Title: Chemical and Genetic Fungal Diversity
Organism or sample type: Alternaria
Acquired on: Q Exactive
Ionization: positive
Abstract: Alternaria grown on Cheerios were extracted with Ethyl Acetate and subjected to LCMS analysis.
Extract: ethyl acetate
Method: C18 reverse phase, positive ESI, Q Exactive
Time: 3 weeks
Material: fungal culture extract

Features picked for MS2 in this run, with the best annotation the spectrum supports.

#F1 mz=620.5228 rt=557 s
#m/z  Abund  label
306.2782  1.00  C20H36NO+
62.0601  0.17  C2H8NO+
324.2885  0.13  C20H38NO2+
307.2824  0.11
279.2310  0.11  C18H31O2+
81.0697  0.10  C6H9+
95.0853  0.08  C7H11+
109.1010  0.06  C8H13+
123.1165  0.06  C9H15+
67.0542  0.05  C5H7+
Annotation?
Best ion formula, uncertain: C38H70NO5+. Confidence 0.87.

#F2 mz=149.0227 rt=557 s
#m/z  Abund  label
149.0230  1.00  C8H5O3+ (precursor)
121.0281  0.17  C7H5O2+ (CO lost)
93.0697  0.04
65.0386  0.02  C5H5+ (C3O3 lost)
107.0852  0.02
69.9682  0.02
93.0333  0.02  C6H5O+ (C2O2 lost)
81.0697  0.01
121.1009  0.01
122.0601  0.01
Best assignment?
The ion is C8H5O3+. Confidence 1.00.

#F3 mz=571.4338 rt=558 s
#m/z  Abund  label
275.1998  1.00  C18H27O2+
97.0646  0.85  C6H9O+
81.0697  0.55  C6H9+
293.2104  0.53  C18H29O3+
95.0853  0.46  C7H11+
67.0542  0.38  C5H7+
109.1009  0.38  C8H13+
123.1165  0.20  C9H15+
55.0180  0.15  C3H3O+
133.1008  0.14  C10H13+
What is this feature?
Best ion formula, uncertain: C36H59O5+. This ion alone may not settle the call. Confidence 0.57.

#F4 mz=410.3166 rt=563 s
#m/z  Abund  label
151.0750  1.00  C9H11O2+
410.3161  0.48  C28H42O2+ (precursor)
191.1063  0.47  C12H15O2+
81.0697  0.39  C6H9+
69.0698  0.32  C5H9+
189.0906  0.32  C12H13O2+
150.0672  0.29  C9H10O2+•
95.0853  0.25  C7H11+
109.1010  0.24  C8H13+
121.1009  0.18
Identity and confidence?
The ion is best explained as C28H42O2+.

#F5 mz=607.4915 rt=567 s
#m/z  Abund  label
279.2311  1.00  C18H31O2+
81.0697  0.92  C6H9+
95.0853  0.83  C7H11+
109.1009  0.57  C8H13+
67.0542  0.55  C5H7+
123.1165  0.38  C9H15+
137.1322  0.20  C10H17+
83.0853  0.15  C6H11+
121.1009  0.15
311.2576  0.15  C19H35O3+
Which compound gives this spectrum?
Best ion formula, uncertain: C37H67O6+. Confidence 0.54.

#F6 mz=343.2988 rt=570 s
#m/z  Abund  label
109.1009  1.00  C8H13+
137.1322  0.69  C10H17+
191.1426  0.67  C13H19O+ (C11H20 lost)
343.2982  0.58  C24H39O+ (precursor)
163.1478  0.28  C12H19+ (C12H20O lost)
107.0853  0.27  C8H11+
81.0697  0.26  C6H9+
95.0853  0.20  C7H11+
95.0489  0.20  C6H7O+
123.0437  0.19
What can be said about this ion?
The ion is C24H39O+. Confidence 0.99.

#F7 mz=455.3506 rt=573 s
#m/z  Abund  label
85.0646  1.00  C5H9O+
455.3506  0.21  C30H47O3+ (precursor)
155.1427  0.13  C10H19O+
113.0594  0.08  C6H9O2+
55.0545  0.06  C4H7+
81.0697  0.05  C6H9+
69.0698  0.04  C5H9+
95.0853  0.04  C7H11+
173.0956  0.03
423.3252  0.03
Best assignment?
The ion is C30H47O3+. Confidence 0.99.

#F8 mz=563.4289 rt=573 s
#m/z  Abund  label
545.4190  1.00  C34H57O5+ (H2O lost)
93.0697  0.62  C7H9+
281.1741  0.58  C16H25O4+
81.0697  0.47  C6H9+
339.2886  0.43  C21H39O3+
79.0541  0.41  C6H7+
95.0853  0.41  C7H11+
147.1165  0.41  C11H15+
67.0542  0.38  C5H7+
171.1164  0.34  C13H15+
What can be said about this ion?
Best ion formula, uncertain: C34H59O6+. Confidence 0.81.

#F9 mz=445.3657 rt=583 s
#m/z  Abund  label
139.0751  1.00  C8H11O2+
69.0698  0.53  C5H9+
83.0853  0.49  C6H11+
95.0853  0.47  C7H11+
57.0700  0.46  C4H9+
97.1010  0.41  C7H13+
81.0697  0.39  C6H9+
71.0854  0.33  C5H11+
445.3687  0.33  C29H49O3+ (precursor)
109.1010  0.32  C8H13+
What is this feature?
The ion is C29H49O3+. Confidence 0.98.

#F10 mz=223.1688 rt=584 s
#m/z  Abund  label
95.0853  1.00  C7H11+ (C7H12O2 lost)
81.0697  0.87  C6H9+ (C8H14O2 lost)
109.1010  0.33  C8H13+ (C6H10O2 lost)
223.1681  0.23  C14H23O2+ (precursor)
67.0542  0.18  C5H7+ (C9H16O2 lost)
200.9719  0.17
187.1480  0.12  C14H19+ (2 H2O lost)
107.0853  0.12  C8H11+ (C6H12O2 lost)
121.1010  0.10
93.0697  0.09  C7H9+ (C7H14O2 lost)
What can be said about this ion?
The ion is C14H23O2+. Confidence 1.00.

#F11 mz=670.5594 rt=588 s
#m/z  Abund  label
337.2726  1.00  C21H37O3+
119.0853  0.92  C9H11+
95.0853  0.65  C7H11+
81.0697  0.62  C6H9+
355.2831  0.48  C21H39O4+
617.5113  0.42  C39H69O5+ (2 H2O + NH3 lost)
109.1009  0.40  C8H13+
67.0542  0.36  C5H7+
83.0853  0.35  C6H11+
69.0698  0.32  C5H9+
Which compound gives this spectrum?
The ion is C39H76NO7+. Confidence 0.99.

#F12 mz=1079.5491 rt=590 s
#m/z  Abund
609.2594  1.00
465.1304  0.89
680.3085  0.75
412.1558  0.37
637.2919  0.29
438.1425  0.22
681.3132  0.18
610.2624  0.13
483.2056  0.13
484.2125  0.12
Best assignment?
Not annotated.

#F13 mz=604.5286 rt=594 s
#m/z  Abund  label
306.2784  1.00  C20H36NO+
62.0601  0.29  C2H8NO+
324.2887  0.28  C20H38NO2+
307.2835  0.10
293.2105  0.08  C18H29O3+
95.0853  0.05  C7H11+
81.0698  0.04  C6H9+
109.1010  0.03
325.2924  0.03
67.0542  0.03
What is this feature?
Best ion formula, uncertain: C38H70NO4+. This ion alone may not settle the call. Confidence 0.62.

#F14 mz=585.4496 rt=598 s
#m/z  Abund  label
109.1010  1.00  C8H13+
329.2103  0.66  C21H29O3+
311.1998  0.25  C21H27O2+
147.1165  0.21  C11H15+
189.1634  0.21  C14H21+
306.2783  0.19
145.1008  0.18  C11H13+
119.0853  0.17  C9H11+
187.1478  0.16  C14H19+
141.0544  0.16  C7H9O3+
What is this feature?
Best ion formula, uncertain: C37H61O5+. Confidence 0.81.

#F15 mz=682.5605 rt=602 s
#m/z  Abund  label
337.2726  1.00  C21H37O3+
81.0697  0.76  C6H9+
95.0853  0.72  C7H11+
67.0542  0.59  C5H7+
615.4956  0.59  C39H67O5+ (CH9NO2 lost)
109.1010  0.51  C8H13+
353.2676  0.41  C21H37O4+
279.2310  0.34  C18H31O2+
83.0853  0.31  C6H11+
69.0698  0.28  C5H9+
What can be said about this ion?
Likely formula C40H72O7 ([M+NH4]+, ion C40H76NO7+). Confidence 0.98.

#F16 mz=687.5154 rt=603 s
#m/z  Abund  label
687.5137  1.00  C40H72NaO7+ (precursor)
351.2495  0.36  C19H36NaO4+
407.2754  0.12  C22H40NaO5+
81.0697  0.10  C6H9+
109.1010  0.09  C8H13+
95.0853  0.09  C7H11+
337.2724  0.08  C21H37O3+
67.0542  0.07  C5H7+
352.2535  0.05
97.1009  0.04  C7H13+
Identity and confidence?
Likely formula C40H72O7 ([M+Na]+, ion C40H72NaO7+). This ion alone may not settle the call. Confidence 0.91.

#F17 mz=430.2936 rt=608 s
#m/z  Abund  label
167.0697  1.00  C9H11O3+
214.1067  0.50  C10H16NO4+
412.2831  0.33  C26H38NO3+ (H2O lost)
151.0749  0.29  C9H11O2+
165.0905  0.28  C10H13O2+
57.0700  0.23  C4H9+
71.0854  0.21  C5H11+
207.1009  0.16  C12H15O3+
170.1170  0.15  C9H16NO2+
193.0855  0.14  C11H13O3+
What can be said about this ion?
The ion is C26H40NO4+. Confidence 0.99.

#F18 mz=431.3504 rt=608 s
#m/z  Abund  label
167.0698  1.00  C9H11O3+
431.3503  0.26  C28H47O3+ (precursor)
151.0749  0.25  C9H11O2+
57.0700  0.19  C4H9+
71.0854  0.16  C5H11+
207.1010  0.15  C12H15O3+
193.0854  0.13  C11H13O3+
165.0906  0.12  C10H13O2+
85.1009  0.11  C6H13+
165.0542  0.10  C9H9O3+
Which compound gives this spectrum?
The ion is C28H47O3+. Class: Prenol lipids. Confidence 0.99.

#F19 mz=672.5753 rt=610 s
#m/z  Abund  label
339.2883  1.00  C21H39O3+
355.2832  0.38  C21H39O4+
95.0853  0.35  C7H11+
81.0697  0.34  C6H9+
83.0853  0.31  C6H11+
619.5270  0.31  C39H71O5+ (2 H2O + NH3 lost)
97.1010  0.28  C7H13+
69.0698  0.26  C5H9+
109.1009  0.23  C8H13+
67.0542  0.18  C5H7+
What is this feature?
The ion is C39H78NO7+. Class: Glycerolipids. Confidence 0.99.

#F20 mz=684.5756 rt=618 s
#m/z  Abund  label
337.2724  1.00  C21H37O3+
81.0697  0.62  C6H9+
95.0853  0.58  C7H11+
355.2827  0.53  C21H39O4+
617.5106  0.50  C39H69O5+ (CH9NO2 lost)
109.1009  0.48  C8H13+
67.0542  0.48  C5H7+
83.0853  0.37  C6H11+
119.0852  0.34  C9H11+
69.0698  0.32  C5H9+
Identity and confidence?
Likely formula C40H74O7 ([M+NH4]+, ion C40H78NO7+). Confidence 0.97.

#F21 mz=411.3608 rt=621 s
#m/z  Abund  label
97.0646  1.00  C6H9O+
109.0646  0.95  C7H9O+
411.3612  0.60  C29H47O+ (precursor)
214.1068  0.23
69.0698  0.22  C5H9+
182.1171  0.15
95.0853  0.13  C7H11+
83.0853  0.13  C6H11+
109.1009  0.11  C8H13+
81.0697  0.11  C6H9+
What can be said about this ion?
Likely formula C29H46O ([M+H]+, ion C29H47O+). Class: Steroids and steroid derivatives. Confidence 0.96.
Ranked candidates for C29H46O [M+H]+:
Stigmasta-4,22-dien-3-one, CCC(C=CC(C)C1CCC2C3CCC4=CC(=O)CCC4(C)C3CCC12C)C(C)C 0.21
C=C(CCC(C)C1CCC2C3CCC4=CC(=O)CCC4(C)C3CCC12C)C(C)CC 0.03
other 0.76

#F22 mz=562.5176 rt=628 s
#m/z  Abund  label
264.2680  1.00  C18H34N+
282.2784  0.11  C18H36NO+
265.2719  0.10
252.2681  0.09  C17H34N+
81.0697  0.08  C6H9+
95.0854  0.08  C7H11+
544.5065  0.07  C36H66NO2+ (H2O lost)
83.0853  0.05  C6H11+
67.0543  0.05  C5H7+
109.1010  0.05  C8H13+
What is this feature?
Fragments are those of a ceramide. Mass fits Cer 18:1;O2/18:2, C36H67NO3, as [M+H]+. Double-bond positions are not determined.

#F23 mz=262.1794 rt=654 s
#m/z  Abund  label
262.1794  1.00  C16H24NO2+ (precursor)
124.0390  0.12  C6H6NO2+ (C10H18 lost)
81.0697  0.11  C6H9+ (C10H15NO2 lost)
67.0541  0.07  C5H7+ (C11H17NO2 lost)
95.0853  0.07  C7H11+ (C9H13NO2 lost)
109.1008  0.05  C8H13+ (C8H11NO2 lost)
166.0860  0.04  C9H12NO2+ (C7H12 lost)
138.0546  0.04  C7H8NO2+ (C9H16 lost)
107.0851  0.04  C8H11+ (C8H13NO2 lost)
121.1008  0.04
Identity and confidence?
The ion is C16H24NO2+. Confidence 0.99.

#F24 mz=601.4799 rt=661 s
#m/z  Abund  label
95.0853  1.00  C7H11+
81.0697  0.94  C6H9+
109.1009  0.71  C8H13+
123.0437  0.59  C7H7O2+
67.0542  0.58  C5H7+
121.1008  0.47
107.0853  0.38  C8H11+
135.1165  0.37  C10H15+
69.0698  0.37  C5H9+
93.0695  0.32  C7H9+
Identity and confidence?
Best ion formula, uncertain: C38H65O5+. Confidence 0.78.

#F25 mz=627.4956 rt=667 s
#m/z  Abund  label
123.0437  1.00  C7H7O2+
95.0853  0.64  C7H11+
81.0697  0.56  C6H9+
109.1009  0.51  C8H13+
121.1008  0.45
107.0852  0.44  C8H11+
135.1164  0.36  C10H15+
191.1789  0.34  C14H23+
627.4953  0.34  C40H67O5+ (precursor)
363.2518  0.34  C22H35O4+
Annotation?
Precursor ion composition C40H67O5+; no structure assigned.
